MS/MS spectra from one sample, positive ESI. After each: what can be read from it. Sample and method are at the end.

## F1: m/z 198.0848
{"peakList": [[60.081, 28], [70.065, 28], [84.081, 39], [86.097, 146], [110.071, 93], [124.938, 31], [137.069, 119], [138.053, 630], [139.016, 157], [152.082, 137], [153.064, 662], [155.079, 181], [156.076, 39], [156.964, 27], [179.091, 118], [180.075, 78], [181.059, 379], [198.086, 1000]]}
C6H13N3O3, [M+Na]+: Citrulline or an isomer (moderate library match). N=C(O)NCCCC(N)C(=O)O. Belongs to Organic acids and derivatives / Carboxylic acids and derivatives. tR 0.3 min.
Peak formulas, by exact mass: 198.086 C6H13N3NaO3+ (precursor); 181.059 C6H10N2NaO3+ (NH3 lost); 180.075 C6H11N3NaO2+ (H2O lost); 155.079 C5H12N2NaO2+ (HNCO lost); 153.064 C5H10N2NaO2+ (CH3NO lost); 138.053 C5H9NNaO2+ (CH4N2O lost); 137.069 C5H10N2NaO+ (CH3NO2 lost)

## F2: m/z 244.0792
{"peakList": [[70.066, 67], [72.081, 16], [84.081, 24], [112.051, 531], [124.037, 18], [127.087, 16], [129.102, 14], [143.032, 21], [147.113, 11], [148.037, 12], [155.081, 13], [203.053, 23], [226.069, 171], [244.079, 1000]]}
Likely formula C8H15NO6 ([M+Na]+, ion C8H15NNaO6+). Likely class: Organooxygen compounds. tR 0.3 min.
Ranked candidates for C8H15NO6 [M+Na]+: N-acetylglucosamine, CC(=O)NC1C(O)OC(CO)C(O)C1O: 0.48; N-Acetyl-D-Mannosamine, CC(=O)NC(C=O)C(O)C(O)C(O)CO: 0.07; CN(C=O)C1C(O)OC(CO)C(O)C1O: 0.07; something else: 0.38
Peak formulas, by exact mass: 244.079 C8H15NNaO6+ (precursor); 226.069 C8H13NNaO5+ (H2O lost); 203.053 C6H12NaO6+ (C2H3N lost); 143.032 C4H8NaO4+ (C4H7NO2 lost); 84.081 C5H10N+ (C3H5NaO6 lost); 70.066 C4H8N+ (C4H7NaO6 lost)

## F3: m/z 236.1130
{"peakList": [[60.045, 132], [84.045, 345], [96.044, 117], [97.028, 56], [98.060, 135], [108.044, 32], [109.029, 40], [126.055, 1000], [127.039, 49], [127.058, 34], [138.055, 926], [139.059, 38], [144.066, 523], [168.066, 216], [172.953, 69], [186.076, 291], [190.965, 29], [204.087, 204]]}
Composition C9H18NO6+; not identified further. Likely class: Organooxygen compounds. tR 0.3 min.
Peak formulas, by exact mass: 204.087 C8H14NO5+ (CH4O lost); 186.076 C8H12NO4+ (CH6O2 lost); 168.066 C8H10NO3+ (CH8O3 lost); 144.066 C6H10NO3+ (C3H8O3 lost); 138.055 C7H8NO2+ (C2H10O4 lost); 127.039 C6H7O3+ (C3H11NO3 lost); 126.055 C6H8NO2+ (C3H10O4 lost); 98.060 C5H8NO+ (C4H10O5 lost); 97.028 C5H5O2+ (C4H13NO4 lost); 96.044 C5H6NO+ (C4H12O5 lost); 84.045 C4H6NO+ (C5H12O5 lost); 60.045 C2H6NO+ (C7H12O5 lost)

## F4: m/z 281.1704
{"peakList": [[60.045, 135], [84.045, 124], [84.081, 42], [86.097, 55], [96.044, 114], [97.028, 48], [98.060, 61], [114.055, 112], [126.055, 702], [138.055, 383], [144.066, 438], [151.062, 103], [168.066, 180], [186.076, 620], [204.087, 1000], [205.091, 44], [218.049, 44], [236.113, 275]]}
Likely formula C11H21NO6 ([M+NH4]+, ion C11H25N2O6+). Likely class: Organooxygen compounds. tR 0.3 min.
Ranked candidates for C11H21NO6 [M+NH4]+: CC(=O)NC1C(OC(C)C)OC(CO)C(O)C1O: 0.41; CCCOC1OC(CO)C(O)C(O)C1NC(C)=O: 0.26; something else: 0.33
Peak formulas, by exact mass: 236.113 C9H18NO6+ (C2H7N lost); 204.087 C8H14NO5+ (C3H11NO lost); 186.076 C8H12NO4+ (C3H13NO2 lost); 168.066 C8H10NO3+ (C3H15NO3 lost); 144.066 C6H10NO3+ (C5H15NO3 lost); 138.055 C7H8NO2+ (C4H17NO4 lost); 126.055 C6H8NO2+ (C5H17NO4 lost); 114.055 C5H8NO2+ (C6H17NO4 lost); 98.060 C5H8NO+ (C6H17NO5 lost); 97.028 C5H5O2+ (C6H20N2O4 lost); 96.044 C5H6NO+ (C6H19NO5 lost); 86.097 C5H12N+ (C6H13NO6 lost); 84.081 C5H10N+ (C6H15NO6 lost); 84.045 C4H6NO+ (C7H19NO5 lost); 60.045 C2H6NO+

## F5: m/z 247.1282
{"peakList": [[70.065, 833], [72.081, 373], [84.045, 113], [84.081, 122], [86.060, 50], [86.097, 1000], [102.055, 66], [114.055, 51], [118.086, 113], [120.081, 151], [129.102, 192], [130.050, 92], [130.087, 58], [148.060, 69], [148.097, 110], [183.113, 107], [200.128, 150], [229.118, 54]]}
Likely formula C10H18N2O5 ([M+H]+, ion C10H19N2O5+). Likely class: Carboxylic acids and derivatives. tR 0.4 min.
Peak formulas, by exact mass: 229.118 C10H17N2O4+ (H2O lost); 183.113 C9H15N2O2+ (CH2O2 + H2O lost); 148.097 C6H14NO3+ (C4H5NO2 lost); 148.060 C5H10NO4+ (C5H9NO lost); 130.087 C6H12NO2+ (C4H7NO3 lost); 130.050 C5H8NO3+ (C5H11NO2 lost); 129.102 C6H13N2O+ (C4H6O4 lost); 120.081 C8H10N+ (C2H9NO5 lost); 118.086 C5H12NO2+ (C5H7NO3 lost); 114.055 C5H8NO2+ (C5H11NO3 lost); 102.055 C4H8NO2+ (C6H11NO3 lost); 86.097 C5H12N+ (C5H7NO5 lost); 86.060 C4H8NO+ (C6H11NO4 lost); 84.081 C5H10N+ (C5H9NO5 lost); 84.045 C4H6NO+ (C6H13NO4 lost); 72.081 C4H10N+ (C6H9NO5 lost); 70.065 C4H8N+ (C6H11NO5 lost)

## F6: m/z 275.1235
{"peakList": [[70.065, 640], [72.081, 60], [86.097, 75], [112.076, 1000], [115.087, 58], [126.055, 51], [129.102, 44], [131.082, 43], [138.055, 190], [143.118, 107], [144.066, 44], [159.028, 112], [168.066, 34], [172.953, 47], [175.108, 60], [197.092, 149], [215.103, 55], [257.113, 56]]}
Likely formula C11H18N2O6 ([M+H]+, ion C11H19N2O6+). Likely class: Carboxylic acids and derivatives. tR 0.4 min.
Ranked candidates for C11H18N2O6 [M+H]+: CC(=O)NCCCC(NC(=O)CCC(=O)O)C(=O)O (in silico): 0.09; CC(=O)NC(CCCNC(=O)CCC(=O)O)C(=O)O (in silico): 0.06; something else: 0.85
Peak formulas, by exact mass: 257.113 C11H17N2O5+ (H2O lost); 215.103 C9H15N2O4+ (C2H4O2 lost); 197.092 C9H13N2O3+ (C2H6O3 lost); 175.108 C7H15N2O3+ (C4H4O3 lost); 144.066 C6H10NO3+ (C5H9NO3 lost); 143.118 C7H15N2O+ (C4H4O5 lost); 138.055 C7H8NO2+ (C4H11NO4 lost); 131.082 C5H11N2O2+ (C6H8O4 lost); 129.102 C6H13N2O+ (C5H6O5 lost); 126.055 C6H8NO2+ (C5H11NO4 lost); 115.087 C5H11N2O+ (C6H8O5 lost); 112.076 C6H10NO+ (C5H9NO5 lost); 86.097 C5H12N+ (C6H7NO6 lost); 72.081 C4H10N+; 70.065 C4H8N+

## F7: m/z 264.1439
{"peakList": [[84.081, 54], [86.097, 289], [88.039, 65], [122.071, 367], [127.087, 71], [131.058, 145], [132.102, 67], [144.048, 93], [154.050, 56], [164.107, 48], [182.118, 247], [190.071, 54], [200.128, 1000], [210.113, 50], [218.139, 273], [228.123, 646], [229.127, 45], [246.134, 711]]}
Likely formula C11H21NO6 ([M+H]+, ion C11H22NO6+). Likely class: Carboxylic acids and derivatives. tR 0.4 min.
Ranked candidates for C11H21NO6 [M+H]+: CC(C)CC(NCC(=O)C(O)C(O)CO)C(=O)O: 0.19; CC(C)CC(NCC1(O)OCC(O)C1O)C(=O)O (in silico): 0.06; something else: 0.75
Peak formulas, by exact mass: 246.134 C11H20NO5+ (H2O lost); 228.123 C11H18NO4+ (2 H2O lost); 218.139 C10H20NO4+ (CH2O2 lost); 210.113 C11H16NO3+ (3 H2O lost); 200.128 C10H18NO3+ (CH2O2 + H2O lost); 190.071 C7H12NO5+ (C4H10O lost); 182.118 C10H16NO2+ (CH6O4 lost); 164.107 C10H14NO+ (CH8O5 lost); 132.102 C6H14NO2+ (C5H8O4 lost); 88.039 C3H6NO2+ (C8H16O4 lost); 86.097 C5H12N+ (C6H10O6 lost); 84.081 C5H10N+ (C6H12O6 lost)

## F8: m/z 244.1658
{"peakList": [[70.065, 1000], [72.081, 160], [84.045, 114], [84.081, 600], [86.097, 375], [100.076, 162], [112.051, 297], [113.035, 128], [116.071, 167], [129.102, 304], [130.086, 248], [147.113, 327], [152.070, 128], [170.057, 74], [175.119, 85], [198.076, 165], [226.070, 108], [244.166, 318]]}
Likely formula C11H21N3O3 ([M+H]+, ion C11H22N3O3+). Likely class: Carboxylic acids and derivatives. tR 0.4 min.
Ranked candidates for C11H21N3O3 [M+H]+: prolyllysine, NCCCCC(NC(=O)C1CCCN1)C(=O)O: 0.27; Lysylproline, NCCCCC(N)C(=O)N1CCCC1C(=O)O: 0.03; something else: 0.70
Peak formulas, by exact mass: 244.166 C11H22N3O3+ (precursor); 152.070 C8H10NO2+ (C3H12N2O lost); 147.113 C6H15N2O2+ (C5H7NO lost); 130.086 C6H12NO2+ (C5H10N2O lost); 129.102 C6H13N2O+ (C5H9NO2 lost); 116.071 C5H10NO2+ (C6H12N2O lost); 113.035 C4H5N2O2+ (C7H17NO lost); 112.051 C4H6N3O+ (C7H16O2 lost); 100.076 C5H10NO+ (C6H12N2O2 lost); 86.097 C5H12N+ (C6H10N2O3 lost); 84.081 C5H10N+ (C6H12N2O3 lost); 84.045 C4H6NO+ (C7H16N2O2 lost); 72.081 C4H10N+ (C7H12N2O3 lost); 70.065 C4H8N+ (C7H14N2O3 lost)

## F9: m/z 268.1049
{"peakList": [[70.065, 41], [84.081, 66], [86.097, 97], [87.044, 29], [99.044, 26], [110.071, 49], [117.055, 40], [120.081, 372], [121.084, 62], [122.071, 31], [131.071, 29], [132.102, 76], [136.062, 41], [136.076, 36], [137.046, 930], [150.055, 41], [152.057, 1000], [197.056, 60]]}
Likely formula C10H13N5O4 ([M+H]+, ion C10H14N5O4+). tR 0.4 min.
Ranked candidates for C10H13N5O4 [M+H]+: 2'-Deoxyguanosine, N=c1nc(O)c2ncn(C3CC(O)C(CO)O3)c2[nH]1: 0.34; something else: 0.66
Peak formulas, by exact mass: 197.056 C8H9N2O4+ (C2H5N3 lost); 152.057 C5H6N5O+ (C5H8O3 lost); 150.055 C8H8NO2+ (C2H6N4O2 lost); 137.046 C5H5N4O+ (C5H9NO3 lost); 136.062 C5H6N5+ (C5H8O4 lost); 120.081 C8H10N+ (C2H4N4O4 lost); 117.055 C5H9O3+ (C5H5N5O lost); 110.071 C5H8N3+ (C5H6N2O4 lost); 84.081 C5H10N+ (C5H4N4O4 lost); 70.065 C4H8N+ (C6H6N4O4 lost)

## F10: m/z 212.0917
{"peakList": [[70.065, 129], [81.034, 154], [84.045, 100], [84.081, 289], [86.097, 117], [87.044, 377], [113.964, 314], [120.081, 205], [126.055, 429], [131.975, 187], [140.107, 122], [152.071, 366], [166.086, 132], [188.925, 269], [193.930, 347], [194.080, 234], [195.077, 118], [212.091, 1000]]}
Composition C10H14NO4+; not identified further. tR 0.4 min.
Peak formulas, by exact mass: 212.091 C10H14NO4+ (precursor); 194.080 C10H12NO3+ (H2O lost); 166.086 C9H12NO2+ (CH2O2 lost); 152.071 C8H10NO2+ (C2H4O2 lost); 140.107 C8H14NO+ (C2O3 lost); 126.055 C6H8NO2+ (C4H6O2 lost); 120.081 C8H10N+ (C2H4O4 lost); 87.044 C4H7O2+ (C6H7NO2 lost); 84.081 C5H10N+ (C5H4O4 lost); 84.045 C4H6NO+ (C6H8O3 lost); 81.034 C5H5O+ (C5H9NO3 lost); 70.065 C4H8N+ (C6H6O4 lost)

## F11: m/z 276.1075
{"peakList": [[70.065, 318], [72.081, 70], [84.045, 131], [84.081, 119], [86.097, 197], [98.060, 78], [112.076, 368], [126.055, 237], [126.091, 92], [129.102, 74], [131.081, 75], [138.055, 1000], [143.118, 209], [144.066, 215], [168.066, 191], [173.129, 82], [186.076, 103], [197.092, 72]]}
Composition C11H18NO7+; not identified further. tR 0.4 min.
Ranked candidates: N-Acetylmuramic Acid, CC(=O)NC1C(O)OC(CO)C(O)C1OC(C)C(=O)O as [M+H-H2O]+: 0.33; CC(O)=NC1C2OCC(O2)C(O)C1OC(C)C(=O)O as [M+H]+: 0.26; C=CC(=O)N(C(C)=O)C1C(O)OC(CO)C(O)C1O as [M+H]+: 0.21; something else: 0.20
Peak formulas, by exact mass: 186.076 C8H12NO4+ (C3H6O3 lost); 168.066 C8H10NO3+ (C3H8O4 lost); 144.066 C6H10NO3+ (C5H8O4 lost); 138.055 C7H8NO2+ (C4H10O5 lost); 126.091 C7H12NO+ (C4H6O6 lost); 126.055 C6H8NO2+ (C5H10O5 lost); 112.076 C6H10NO+ (C5H8O6 lost); 98.060 C5H8NO+ (C6H10O6 lost); 86.097 C5H12N+ (C6H6O7 lost); 84.081 C5H10N+ (C6H8O7 lost); 84.045 C4H6NO+ (C7H12O6 lost); 72.081 C4H10N+; 70.065 C4H8N+

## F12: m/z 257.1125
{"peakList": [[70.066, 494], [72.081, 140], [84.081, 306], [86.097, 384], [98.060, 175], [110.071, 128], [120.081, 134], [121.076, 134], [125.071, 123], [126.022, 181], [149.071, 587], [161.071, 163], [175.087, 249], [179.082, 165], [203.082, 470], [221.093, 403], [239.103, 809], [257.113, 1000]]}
Likely formula C11H16N2O5 ([M+H]+, ion C11H17N2O5+). tR 0.5 min.
Peak formulas, by exact mass: 257.113 C11H17N2O5+ (precursor); 239.103 C11H15N2O4+ (H2O lost); 221.093 C11H13N2O3+ (2 H2O lost); 203.082 C11H11N2O2+ (3 H2O lost); 179.082 C9H11N2O2+ (C2H6O3 lost); 175.087 C10H11N2O+ (CH6O4 lost); 161.071 C9H9N2O+ (C2H8O4 lost); 149.071 C8H9N2O+ (C3H8O4 lost); 125.071 C6H9N2O+ (C5H8O4 lost); 121.076 C7H9N2+ (C4H8O5 lost); 120.081 C8H10N+ (C3H7NO5 lost); 98.060 C5H8NO+ (C6H9NO4 lost); 86.097 C5H12N+ (C6H5NO5 lost); 84.081 C5H10N+ (C6H7NO5 lost); 72.081 C4H10N+ (C7H7NO5 lost); 70.066 C4H8N+ (C7H9NO5 lost)

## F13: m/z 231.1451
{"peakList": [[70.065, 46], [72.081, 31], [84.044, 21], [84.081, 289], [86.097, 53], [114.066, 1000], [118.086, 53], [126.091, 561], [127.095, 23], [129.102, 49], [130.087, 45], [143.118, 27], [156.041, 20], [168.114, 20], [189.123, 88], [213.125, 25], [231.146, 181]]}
Likely formula C9H18N4O3 ([M+H]+, ion C9H19N4O3+). Likely class: Carboxylic acids and derivatives. tR 0.5 min.
Ranked candidates for C9H18N4O3 [M+H]+: CC(C)C(NC(=O)CN(C)C(=N)N)C(=O)O: 0.11; 2-acetamido-6-(diaminomethylideneamino)hexanoic acid, CC(=O)NC(CCCCN=C(N)N)C(=O)O: 0.07; CC(NC(=N)N)C(=O)NC(C(=O)O)C(C)C (in silico): 0.03; something else: 0.79
Peak formulas, by exact mass: 231.146 C9H19N4O3+ (precursor); 189.123 C8H17N2O3+ (CH2N2 lost); 130.087 C6H12NO2+ (C3H7N3O lost); 129.102 C6H13N2O+ (C3H6N2O2 lost); 126.091 C7H12NO+ (C2H7N3O2 lost); 118.086 C5H12NO2+ (C4H7N3O lost); 114.066 C4H8N3O+ (C5H11NO2 lost); 86.097 C5H12N+ (C4H7N3O3 lost); 84.081 C5H10N+ (C4H9N3O3 lost); 70.065 C4H8N+ (C5H11N3O3 lost)

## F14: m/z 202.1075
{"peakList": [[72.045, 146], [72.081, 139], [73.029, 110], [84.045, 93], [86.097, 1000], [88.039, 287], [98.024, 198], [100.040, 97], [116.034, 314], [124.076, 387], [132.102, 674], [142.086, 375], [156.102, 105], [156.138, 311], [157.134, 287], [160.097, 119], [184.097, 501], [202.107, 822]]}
Composition C9H16NO4+; not identified further. tR 0.5 min.
Peak formulas, by exact mass: 202.107 C9H16NO4+ (precursor); 184.097 C9H14NO3+ (H2O lost); 160.097 C7H14NO3+ (C2H2O lost); 156.102 C8H14NO2+ (CH2O2 lost); 142.086 C7H12NO2+ (C2H4O2 lost); 132.102 C6H14NO2+ (C3H2O2 lost); 124.076 C7H10NO+ (C2H6O3 lost); 116.034 C4H6NO3+ (C5H10O lost); 100.040 C4H6NO2+ (C5H10O2 lost); 98.024 C4H4NO2+ (C5H12O2 lost); 88.039 C3H6NO2+ (C6H10O2 lost); 86.097 C5H12N+ (C4H4O4 lost); 84.045 C4H6NO+ (C5H10O3 lost); 73.029 C3H5O2+ (C6H11NO2 lost); 72.081 C4H10N+ (C5H6O4 lost); 72.045 C3H6NO+ (C6H10O3 lost)

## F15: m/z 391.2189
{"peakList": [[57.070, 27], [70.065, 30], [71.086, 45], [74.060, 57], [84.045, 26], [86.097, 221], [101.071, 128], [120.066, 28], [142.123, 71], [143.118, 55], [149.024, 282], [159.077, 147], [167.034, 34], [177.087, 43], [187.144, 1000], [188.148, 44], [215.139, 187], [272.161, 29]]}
Likely formula C16H30N4O7 ([M+H]+, ion C16H31N4O7+). Likely class: Polypeptides. tR 0.5 min.
Peak formulas, by exact mass: 215.139 C10H19N2O3+ (C6H12N2O4 lost); 187.144 C9H19N2O2+; 177.087 C6H13N2O4+; 159.077 C6H11N2O3+; 149.024 C8H5O3+; 143.118 C7H15N2O+; 142.123 C8H16NO+; 101.071 C4H9N2O+; 86.097 C5H12N+; 74.060 C3H8NO+; 71.086 C5H11+

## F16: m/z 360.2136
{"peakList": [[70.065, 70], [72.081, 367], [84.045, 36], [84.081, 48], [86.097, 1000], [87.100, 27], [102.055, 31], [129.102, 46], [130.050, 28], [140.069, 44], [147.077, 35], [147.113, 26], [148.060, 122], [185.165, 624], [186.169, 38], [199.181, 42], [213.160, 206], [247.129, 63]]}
Likely formula C16H29N3O6 ([M+H]+, ion C16H30N3O6+). Likely class: Polypeptides. tR 0.6 min.
Ranked candidates for C16H29N3O6 [M+H]+: Ile-Val-Glu, CCC(C)C(N)C(=O)NC(C(=O)NC(CCC(=O)O)C(=O)O)C(C)C: 0.48; Leu-Val-Glu, CC(C)CC(N)C(=O)NC(C(=O)NC(CCC(=O)O)C(=O)O)C(C)C: 0.06; Val-Ile-Glu, CCC(C)C(NC(=O)C(N)C(C)C)C(=O)NC(CCC(=O)O)C(=O)O: 0.04; something else: 0.42
Peak formulas, by exact mass: 247.129 C10H19N2O5+ (C6H11NO lost); 213.160 C11H21N2O2+ (C5H9NO4 lost); 199.181 C11H23N2O+ (C5H7NO5 lost); 185.165 C10H21N2O+ (C6H9NO5 lost); 148.060 C5H10NO4+; 129.102 C6H13N2O+; 86.097 C5H12N+; 84.081 C5H10N+; 72.081 C4H10N+; 70.065 C4H8N+

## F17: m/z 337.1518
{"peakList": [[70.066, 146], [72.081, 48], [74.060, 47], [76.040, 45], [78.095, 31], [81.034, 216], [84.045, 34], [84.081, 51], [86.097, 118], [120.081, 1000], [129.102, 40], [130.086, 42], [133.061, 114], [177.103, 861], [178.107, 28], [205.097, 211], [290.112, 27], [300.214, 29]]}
Likely formula C15H20N4O5 ([M+H]+, ion C15H21N4O5+). Likely class: Polypeptides. tR 0.7 min.
Ranked candidates for C15H20N4O5 [M+H]+: NCC(=O)NC(Cc1ccccc1)C(=O)NCC(=O)NCC(=O)O: 0.30; NCC(=O)NCC(=O)N(CC(=O)O)C(=O)C(N)Cc1ccccc1: 0.04; something else: 0.66
Peak formulas, by exact mass: 205.097 C11H13N2O2+ (C4H8N2O3 lost); 177.103 C10H13N2O+ (C5H8N2O4 lost); 133.061 C4H9N2O3+; 130.086 C6H12NO2+; 129.102 C6H13N2O+; 120.081 C8H10N+; 86.097 C5H12N+; 84.081 C5H10N+; 81.034 C5H5O+; 76.040 C2H6NO2+; 74.060 C3H8NO+; 72.081 C4H10N+; 70.066 C4H8N+

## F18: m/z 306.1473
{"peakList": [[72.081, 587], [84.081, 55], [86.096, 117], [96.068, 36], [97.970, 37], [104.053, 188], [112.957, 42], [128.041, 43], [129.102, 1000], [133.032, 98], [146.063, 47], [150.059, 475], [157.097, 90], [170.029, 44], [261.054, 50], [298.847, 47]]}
Likely formula C12H23N3O4S ([M+H]+, ion C12H24N3O4S+). Likely class: Carboxylic acids and derivatives. tR 0.8 min.
Ranked candidates for C12H23N3O4S [M+H]+: Val-Gly-Met, CSCCC(NC(=O)CNC(=O)C(N)C(C)C)C(=O)O: 0.23; Gly-Val-Met, CSCCC(NC(=O)C(NC(=O)CN)C(C)C)C(=O)O: 0.10; something else: 0.67
Peak formulas, by exact mass: 157.097 C7H13N2O2+ (C5H11NO2S lost); 150.059 C5H12NO2S+ (C7H12N2O2 lost); 146.063 C6H12NOS+ (C6H12N2O3 lost); 133.032 C5H9O2S+ (C7H15N3O2 lost); 129.102 C6H13N2O+ (C6H11NO3S lost); 104.053 C4H10NS+; 86.096 C5H12N+; 84.081 C5H10N+; 72.081 C4H10N+

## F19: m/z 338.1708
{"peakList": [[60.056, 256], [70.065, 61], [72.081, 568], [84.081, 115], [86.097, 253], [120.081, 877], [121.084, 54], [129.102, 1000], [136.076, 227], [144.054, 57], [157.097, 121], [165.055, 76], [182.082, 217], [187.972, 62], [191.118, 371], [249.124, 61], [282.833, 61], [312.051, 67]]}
Likely formula C16H23N3O5 ([M+H]+, ion C16H24N3O5+). tR 0.9 min.
Ranked candidates for C16H23N3O5 [M+H]+: Ala-Phe-Thr, CC(N)C(=O)NC(Cc1ccccc1)C(=O)NC(C(=O)O)C(C)O: 0.10; something else: 0.90
Peak formulas, by exact mass: 249.124 C13H17N2O3+ (C3H7NO2 lost); 191.118 C11H15N2O+ (C5H9NO4 lost); 182.082 C9H12NO3+ (C7H12N2O2 lost); 165.055 C9H9O3+ (C7H15N3O2 lost); 157.097 C7H13N2O2+ (C9H11NO3 lost); 136.076 C8H10NO+; 129.102 C6H13N2O+; 120.081 C8H10N+; 86.097 C5H12N+; 84.081 C5H10N+; 72.081 C4H10N+; 70.065 C4H8N+

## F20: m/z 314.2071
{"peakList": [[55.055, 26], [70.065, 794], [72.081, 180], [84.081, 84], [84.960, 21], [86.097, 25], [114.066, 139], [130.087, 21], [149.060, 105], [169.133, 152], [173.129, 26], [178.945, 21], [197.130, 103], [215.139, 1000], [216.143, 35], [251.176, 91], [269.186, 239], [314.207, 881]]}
Likely formula C15H27N3O4 ([M+H]+, ion C15H28N3O4+). tR 1.1 min.
Peak formulas, by exact mass: 314.207 C15H28N3O4+ (precursor); 269.186 C14H25N2O3+ (CH3NO lost); 251.176 C14H23N2O2+ (CH5NO2 lost); 215.139 C10H19N2O3+ (C5H9NO lost); 197.130 C10H17N2O2+ (C5H11NO2 lost); 169.133 C9H17N2O+ (C6H11NO3 lost); 149.060 C9H9O2+ (C6H19N3O2 lost); 114.066 C4H8N3O+; 84.081 C5H10N+; 72.081 C4H10N+; 70.065 C4H8N+

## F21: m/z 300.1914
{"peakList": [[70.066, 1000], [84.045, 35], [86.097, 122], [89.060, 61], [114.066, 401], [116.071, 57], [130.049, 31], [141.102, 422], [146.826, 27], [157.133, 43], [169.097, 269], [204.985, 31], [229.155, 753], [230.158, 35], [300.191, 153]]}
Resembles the [M+H]+ spectrum of diprotin A (CCC(C)C(N)C(=O)N1CCCC1C(=O)NC(C(=O)O)C(C)CC, m/z 342.2387); the precursor differs by -C3H6. Formula C14H25N3O4, [M+H]+. Treat the relationship as a lead only. tR 1.2 min.
Peak formulas, by exact mass: 300.191 C14H26N3O4+ (precursor); 229.155 C11H21N2O3+ (C3H5NO lost); 169.097 C8H13N2O2+ (C6H13NO2 lost); 141.102 C7H13N2O+ (C7H13NO3 lost); 86.097 C5H12N+; 84.045 C4H6NO+; 70.066 C4H8N+

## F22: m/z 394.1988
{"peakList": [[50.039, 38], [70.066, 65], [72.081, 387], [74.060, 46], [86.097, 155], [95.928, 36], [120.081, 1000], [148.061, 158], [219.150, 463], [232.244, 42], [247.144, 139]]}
Likely formula C19H27N3O6 ([M+H]+, ion C19H28N3O6+). tR 1.3 min.
Ranked candidates for C19H27N3O6 [M+H]+: Phe-Val-Glu, CC(C)C(NC(=O)C(N)Cc1ccccc1)C(=O)NC(CCC(=O)O)C(=O)O: 0.23; Val-Phe-Glu, CC(C)C(N)C(=O)NC(Cc1ccccc1)C(=O)NC(CCC(=O)O)C(=O)O: 0.05; something else: 0.72
Peak formulas, by exact mass: 247.144 C14H19N2O2+ (C5H9NO4 lost); 219.150 C13H19N2O+ (C6H9NO5 lost); 148.061 C5H10NO4+; 120.081 C8H10N+; 86.097 C5H12N+; 74.060 C3H8NO+; 72.081 C4H10N+; 70.066 C4H8N+

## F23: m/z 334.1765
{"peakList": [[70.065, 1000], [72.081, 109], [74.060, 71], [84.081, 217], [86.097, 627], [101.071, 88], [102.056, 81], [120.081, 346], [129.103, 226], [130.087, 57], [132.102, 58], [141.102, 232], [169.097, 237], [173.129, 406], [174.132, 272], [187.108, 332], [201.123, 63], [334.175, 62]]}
Likely formula C17H23N3O4 ([M+H]+, ion C17H24N3O4+). tR 2.1 min.
Ranked candidates for C17H23N3O4 [M+H]+: Pro-Ala-Phe, CC(NC(=O)C1CCCN1)C(=O)NC(Cc1ccccc1)C(=O)O: 0.45; Ala-Pro-Phe, CC(N)C(=O)N1CCCC1C(=O)NC(Cc1ccccc1)C(=O)O: 0.11; Ala-Phe-Pro, CC(N)C(=O)NC(Cc1ccccc1)C(=O)N1CCCC1C(=O)O: 0.03; something else: 0.41
Peak formulas, by exact mass: 334.175 C17H24N3O4+ (precursor); 201.123 C9H17N2O3+ (C8H7NO lost); 187.108 C8H15N2O3+ (C9H9NO lost); 173.129 C8H17N2O2+ (C9H7NO2 lost); 169.097 C8H13N2O2+ (C9H11NO2 lost); 141.102 C7H13N2O+ (C10H11NO3 lost); 132.102 C6H14NO2+; 130.087 C6H12NO2+; 129.103 C6H13N2O+; 120.081 C8H10N+; 102.056 C4H8NO2+; 101.071 C4H9N2O+; 86.097 C5H12N+; 84.081 C5H10N+; 74.060 C3H8NO+; 72.081 C4H10N+; 70.065 C4H8N+

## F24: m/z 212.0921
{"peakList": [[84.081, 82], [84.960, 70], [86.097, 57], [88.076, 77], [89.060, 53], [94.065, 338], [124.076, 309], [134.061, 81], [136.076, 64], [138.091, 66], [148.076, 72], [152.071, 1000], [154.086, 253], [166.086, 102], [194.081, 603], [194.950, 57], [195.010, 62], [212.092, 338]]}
Likely formula C10H13NO4 ([M+H]+, ion C10H14NO4+). tR 2.2 min.
Peak formulas, by exact mass: 212.092 C10H14NO4+ (precursor); 194.081 C10H12NO3+ (H2O lost); 166.086 C9H12NO2+ (CH2O2 lost); 154.086 C8H12NO2+ (C2H2O2 lost); 152.071 C8H10NO2+ (C2H4O2 lost); 148.076 C9H10NO+ (CH2O2 + H2O lost); 138.091 C8H12NO+ (C2H2O3 lost); 136.076 C8H10NO+ (C2H4O3 lost); 134.061 C8H8NO+ (C2H6O3 lost); 124.076 C7H10NO+ (C3H4O3 lost); 94.065 C6H8N+ (C4H6O4 lost); 89.060 C4H9O2+ (C6H5NO2 lost); 88.076 C4H10NO+ (C6H4O3 lost); 84.081 C5H10N+ (C5H4O4 lost)

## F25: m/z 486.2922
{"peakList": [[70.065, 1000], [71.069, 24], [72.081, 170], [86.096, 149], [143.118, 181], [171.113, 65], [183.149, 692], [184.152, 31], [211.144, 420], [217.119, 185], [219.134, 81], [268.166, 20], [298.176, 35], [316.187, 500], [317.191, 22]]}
Likely formula C22H39N5O7 ([M+H]+, ion C22H40N5O7+). tR 2.2 min.
Peak formulas, by exact mass: 316.187 C14H26N3O5+ (C8H14N2O2 lost); 219.134 C9H19N2O4+; 217.119 C9H17N2O4+; 211.144 C11H19N2O2+; 183.149 C10H19N2O+; 171.113 C8H15N2O2+; 143.118 C7H15N2O+; 86.096 C5H12N+; 72.081 C4H10N+; 70.065 C4H8N+

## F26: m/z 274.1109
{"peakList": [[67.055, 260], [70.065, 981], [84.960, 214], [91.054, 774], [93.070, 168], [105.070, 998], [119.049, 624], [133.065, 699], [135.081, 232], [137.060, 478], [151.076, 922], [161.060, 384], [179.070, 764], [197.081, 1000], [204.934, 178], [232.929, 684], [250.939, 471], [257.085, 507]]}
Composition C12H20NO4S+; not identified further. tR 2.2 min.
Peak formulas, by exact mass: 257.085 C12H17O4S+ (NH3 lost); 197.081 C10H13O4+ (C2H7NS lost); 179.070 C10H11O3+ (C2H9NOS lost); 161.060 C10H9O2+ (C2H11NO2S lost); 151.076 C9H11O2+ (C3H9NO2S lost); 137.060 C8H9O2+ (C4H11NO2S lost); 135.081 C9H11O+ (C3H9NO3S lost); 133.065 C9H9O+ (C3H11NO3S lost); 119.049 C8H7O+ (C4H13NO3S lost); 105.070 C8H9+ (C4H11NO4S lost); 93.070 C7H9+ (C5H11NO4S lost); 91.054 C7H7+ (C5H13NO4S lost); 70.065 C4H8N+; 67.055 C5H7+

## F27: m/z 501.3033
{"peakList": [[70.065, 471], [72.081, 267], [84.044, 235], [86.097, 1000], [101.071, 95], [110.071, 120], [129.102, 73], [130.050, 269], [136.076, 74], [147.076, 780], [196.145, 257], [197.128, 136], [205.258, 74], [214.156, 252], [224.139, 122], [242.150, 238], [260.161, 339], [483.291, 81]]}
Likely formula C22H40N6O7 ([M+H]+, ion C22H41N6O7+). tR 2.3 min.
Peak formulas, by exact mass: 483.291 C22H39N6O6+ (H2O lost); 260.161 C11H22N3O4+; 242.150 C11H20N3O3+; 224.139 C11H18N3O2+; 214.156 C10H20N3O2+; 197.128 C10H17N2O2+; 196.145 C10H18N3O+; 147.076 C5H11N2O3+; 136.076 C8H10NO+; 130.050 C5H8NO3+; 129.102 C6H13N2O+; 110.071 C5H8N3+; 101.071 C4H9N2O+; 86.097 C5H12N+; 84.044 C4H6NO+; 72.081 C4H10N+; 70.065 C4H8N+

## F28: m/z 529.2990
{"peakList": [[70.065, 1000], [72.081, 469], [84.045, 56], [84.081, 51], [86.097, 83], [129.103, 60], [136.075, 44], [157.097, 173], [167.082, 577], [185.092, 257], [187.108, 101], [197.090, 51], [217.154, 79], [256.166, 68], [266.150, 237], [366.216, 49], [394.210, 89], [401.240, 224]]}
Likely formula C23H40N6O8 ([M+H]+, ion C23H41N6O8+). tR 2.3 min.
Peak formulas, by exact mass: 401.240 C18H33N4O6+ (C5H8N2O2 lost); 394.210 C18H28N5O5+ (C5H13NO3 lost); 266.150 C13H20N3O3+; 256.166 C12H22N3O3+; 217.154 C10H21N2O3+; 187.108 C8H15N2O3+; 185.092 C8H13N2O3+; 167.082 C8H11N2O2+; 157.097 C7H13N2O2+; 136.075 C8H10NO+; 129.103 C6H13N2O+; 86.097 C5H12N+; 84.081 C5H10N+; 84.045 C4H6NO+; 72.081 C4H10N+; 70.065 C4H8N+

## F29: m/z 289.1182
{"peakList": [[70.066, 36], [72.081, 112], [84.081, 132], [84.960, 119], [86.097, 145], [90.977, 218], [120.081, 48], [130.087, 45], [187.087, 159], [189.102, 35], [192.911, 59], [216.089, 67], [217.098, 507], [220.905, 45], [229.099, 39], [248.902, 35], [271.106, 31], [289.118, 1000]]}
Composition C15H17N2O4+; not identified further. tR 2.5 min.
Peak formulas, by exact mass: 289.118 C15H17N2O4+ (precursor); 217.098 C12H13N2O2+ (C3H4O2 lost); 216.089 C12H12N2O2+•; 189.102 C11H13N2O+ (C4H4O3 lost); 187.087 C11H11N2O+ (C4H6O3 lost); 130.087 C6H12NO2+ (C9H5NO2 lost); 120.081 C8H10N+ (C7H7NO4 lost); 86.097 C5H12N+; 84.081 C5H10N+; 72.081 C4H10N+; 70.066 C4H8N+
